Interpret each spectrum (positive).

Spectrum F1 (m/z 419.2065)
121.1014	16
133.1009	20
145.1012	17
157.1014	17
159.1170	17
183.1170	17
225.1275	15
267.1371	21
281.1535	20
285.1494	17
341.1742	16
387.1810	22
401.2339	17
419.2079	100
Ion formula C23H31O7+; adduct and structure open. Elutes at 555 s.
Peak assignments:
121.1014 C9H13+
133.1009 C10H13+
145.1012 C11H13+
157.1014 C12H13+
159.1170 C12H15+
183.1170 C14H15+
225.1275 C16H17O+
267.1371 C18H19O2+
281.1535 C19H21O2+
285.1494 C18H21O3+
341.1742 C21H25O4+ loss of C2H6O3
387.1810 C22H27O6+ loss of CH4O
419.2079 C23H31O7+ (precursor)

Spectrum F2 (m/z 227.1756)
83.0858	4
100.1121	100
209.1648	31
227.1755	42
Ion formula C12H23N2O2+; adduct and structure open. Elutes at 557 s.
Peak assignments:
83.0858 C6H11+
100.1121 C6H14N+
209.1648 C12H21N2O+ loss of H2O
227.1755 C12H23N2O2+ (precursor)

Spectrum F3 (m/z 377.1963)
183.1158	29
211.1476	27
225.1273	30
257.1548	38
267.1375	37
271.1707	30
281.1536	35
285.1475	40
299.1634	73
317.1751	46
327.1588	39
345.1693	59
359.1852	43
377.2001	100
No annotation. Elutes at 558 s.

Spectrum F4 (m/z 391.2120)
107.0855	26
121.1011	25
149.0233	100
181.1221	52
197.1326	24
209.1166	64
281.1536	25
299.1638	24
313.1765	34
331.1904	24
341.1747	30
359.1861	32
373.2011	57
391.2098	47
Ion formula C22H31O6+; adduct and structure open. Class: Prenol lipids. Elutes at 558 s.
Peak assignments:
107.0855 C8H11+
121.1011 C9H13+
149.0233 C8H5O3+
181.1221 C11H17O2+
197.1326 C15H17+
209.1166 C12H17O3+
281.1536 C19H21O2+
299.1638 C19H23O3+ loss of C3H8O3
331.1904 C20H27O4+ loss of C2H4O2
341.1747 C21H25O4+ loss of CH6O2
359.1861 C21H27O5+ loss of CH4O
373.2011 C22H29O5+ loss of H2O
391.2098 C22H31O6+ (precursor)

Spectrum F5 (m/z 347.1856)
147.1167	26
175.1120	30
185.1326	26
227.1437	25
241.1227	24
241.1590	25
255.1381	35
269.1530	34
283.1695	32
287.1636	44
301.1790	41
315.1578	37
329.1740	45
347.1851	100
Ion formula C20H27O5+; adduct and structure open. Elutes at 560 s.
Peak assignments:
147.1167 C11H15+
175.1120 C12H15O+
185.1326 C14H17+
227.1437 C16H19O+
241.1227 C16H17O2+
241.1590 C17H21O+
255.1381 C17H19O2+ loss of C3H8O3
269.1530 C18H21O2+ loss of C2H6O3
283.1695 C19H23O2+ loss of CH2O2 + H2O
287.1636 C18H23O3+ loss of C2H4O2
301.1790 C19H25O3+ loss of CH2O2
315.1578 C19H23O4+ loss of CH4O
329.1740 C20H25O4+ loss of H2O
347.1851 C20H27O5+ (precursor)

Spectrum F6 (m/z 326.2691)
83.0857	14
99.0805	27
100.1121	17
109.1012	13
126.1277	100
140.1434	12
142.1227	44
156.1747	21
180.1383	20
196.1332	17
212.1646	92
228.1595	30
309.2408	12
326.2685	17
Ion formula C19H36NO3+; adduct and structure open. Elutes at 561 s.
Peak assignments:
83.0857 C6H11+
99.0805 C6H11O+
100.1121 C6H14N+
109.1012 C8H13+
126.1277 C8H16N+
140.1434 C9H18N+
142.1227 C8H16NO+
156.1747 C10H22N+
180.1383 C11H18NO+
196.1332 C11H18NO2+
212.1646 C12H22NO2+
228.1595 C12H22NO3+ loss of C7H14
326.2685 C19H36NO3+ (precursor)

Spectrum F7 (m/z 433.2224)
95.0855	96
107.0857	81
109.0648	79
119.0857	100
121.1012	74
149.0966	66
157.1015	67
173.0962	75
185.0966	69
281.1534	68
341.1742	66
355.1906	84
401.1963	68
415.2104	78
Ion formula C24H33O7+; adduct and structure open. Elutes at 564 s.
Peak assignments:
95.0855 C7H11+
107.0857 C8H11+
109.0648 C7H9O+
119.0857 C9H11+
121.1012 C9H13+
149.0966 C10H13O+
157.1015 C12H13+
173.0962 C12H13O+
185.0966 C13H13O+
281.1534 C19H21O2+
341.1742 C21H25O4+ loss of C3H8O3
355.1906 C22H27O4+ loss of C2H6O3
401.1963 C23H29O6+ loss of CH4O
415.2104 C24H31O6+ loss of H2O

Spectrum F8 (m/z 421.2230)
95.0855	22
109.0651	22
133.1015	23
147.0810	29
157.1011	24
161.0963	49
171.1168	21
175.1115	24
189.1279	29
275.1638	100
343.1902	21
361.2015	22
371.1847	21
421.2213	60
Ion formula C23H33O7+; adduct and structure open. Elutes at 565 s.
Peak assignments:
95.0855 C7H11+
109.0651 C7H9O+
133.1015 C10H13+
147.0810 C10H11O+
157.1011 C12H13+
161.0963 C11H13O+
171.1168 C13H15+
175.1115 C12H15O+
189.1279 C13H17O+
275.1638 C17H23O3+
343.1902 C21H27O4+ loss of C2H6O3
361.2015 C21H29O5+ loss of C2H4O2
371.1847 C22H27O5+ loss of CH6O2
421.2213 C23H33O7+ (precursor)

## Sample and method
Source given for the study: environmental samples
Mass spectrometer: Q Exactive
Study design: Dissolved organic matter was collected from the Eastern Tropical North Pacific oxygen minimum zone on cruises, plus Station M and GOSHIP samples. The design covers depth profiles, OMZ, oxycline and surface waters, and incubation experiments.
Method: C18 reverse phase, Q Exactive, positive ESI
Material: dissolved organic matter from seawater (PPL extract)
Extract: solid phase extraction (PPL), methanol
Project: Lab ETNP 2017 and 2018
